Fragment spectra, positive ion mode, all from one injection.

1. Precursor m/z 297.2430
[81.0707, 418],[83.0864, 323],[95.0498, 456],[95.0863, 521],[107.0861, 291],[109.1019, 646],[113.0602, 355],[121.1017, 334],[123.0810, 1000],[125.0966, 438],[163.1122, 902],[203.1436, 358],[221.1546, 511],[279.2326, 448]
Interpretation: Ion formula C18H33O3+; adduct and structure open. RT 15.8 min.
Peak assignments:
  81.0707 C6H9+
  83.0864 C6H11+
  95.0498 C6H7O+
  95.0863 C7H11+
  107.0861 C8H11+
  109.1019 C8H13+
  113.0602 C6H9O2+
  121.1017 C9H13+
  123.0810 C8H11O+
  125.0966 C8H13O+
  163.1122 C11H15O+
  279.2326 C18H31O2+ loss of H2O

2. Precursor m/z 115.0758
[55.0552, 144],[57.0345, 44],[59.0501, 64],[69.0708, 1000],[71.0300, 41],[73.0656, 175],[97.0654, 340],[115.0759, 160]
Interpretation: Ion formula C6H11O2+; adduct and structure open. RT 15.9 min.
Peak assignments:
  55.0552 C4H7+ loss of C2H4O2
  57.0345 C3H5O+ loss of C3H6O
  59.0501 C3H7O+ loss of C3H4O
  69.0708 C5H9+ loss of CH2O2
  73.0656 C4H9O+ loss of C2H2O
  97.0654 C6H9O+ loss of H2O
  115.0759 precursor

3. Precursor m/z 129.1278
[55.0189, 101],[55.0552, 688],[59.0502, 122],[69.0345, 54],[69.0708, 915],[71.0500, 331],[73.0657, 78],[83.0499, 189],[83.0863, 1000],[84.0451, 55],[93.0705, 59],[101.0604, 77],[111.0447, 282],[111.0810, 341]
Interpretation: Likely formula C8H16O ([M+H]+, ion C8H17O+). RT 15.9 min.
Peak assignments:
  55.0552 C4H7+ loss of C4H10O
  59.0502 C3H7O+ loss of C5H10
  69.0708 C5H9+ loss of C3H8O
  71.0500 C4H7O+ loss of C4H10
  73.0657 C4H9O+ loss of C4H8
  83.0863 C6H11+ loss of C2H6O
Ranked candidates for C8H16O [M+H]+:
  1-Octen-3-ol, C=CC(O)CCCCC 0.11
  3,4-dimethylhexanal, CCC(C)C(C)CC=O 0.03
  not listed 0.86

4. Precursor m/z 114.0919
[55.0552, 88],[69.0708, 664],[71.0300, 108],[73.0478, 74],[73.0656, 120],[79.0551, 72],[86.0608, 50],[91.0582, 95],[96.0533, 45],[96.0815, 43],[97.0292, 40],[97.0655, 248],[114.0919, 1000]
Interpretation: Ion formula C6H12NO+; adduct and structure open. RT 15.9 min.
Peak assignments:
  55.0552 C4H7+ loss of C2H5NO
  69.0708 C5H9+ loss of CH3NO
  73.0656 C4H9O+ loss of C2H3N
  79.0551 C6H7+ loss of H2O + NH3
  86.0608 C4H8NO+ loss of C2H4
  96.0815 C6H10N+ loss of H2O
  97.0655 C6H9O+ loss of NH3
  114.0919 precursor

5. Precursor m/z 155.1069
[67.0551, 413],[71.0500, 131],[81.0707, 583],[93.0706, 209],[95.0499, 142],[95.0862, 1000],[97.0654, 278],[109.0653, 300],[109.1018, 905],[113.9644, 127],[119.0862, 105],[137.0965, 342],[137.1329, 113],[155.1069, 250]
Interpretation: Ion formula C9H15O2+; adduct and structure open. RT 15.9 min.
Peak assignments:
  67.0551 C5H7+ loss of C4H8O2
  71.0500 C4H7O+ loss of C5H8O
  81.0707 C6H9+ loss of C3H6O2
  93.0706 C7H9+ loss of C2H6O2
  95.0499 C6H7O+ loss of C3H8O
  95.0862 C7H11+ loss of C2H4O2
  97.0654 C6H9O+ loss of C3H6O
  109.0653 C7H9O+ loss of C2H6O
  109.1018 C8H13+ loss of CH2O2
  119.0862 C9H11+ loss of 2 H2O
  137.0965 C9H13O+ loss of H2O
  155.1069 precursor

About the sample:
Source given for the study: C57BL/6
Mass spectrometer: Q-Exactive
Study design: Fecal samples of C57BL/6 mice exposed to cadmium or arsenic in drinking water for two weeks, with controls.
This injection: method: nanoLC Q-Exactive positive DDA
Data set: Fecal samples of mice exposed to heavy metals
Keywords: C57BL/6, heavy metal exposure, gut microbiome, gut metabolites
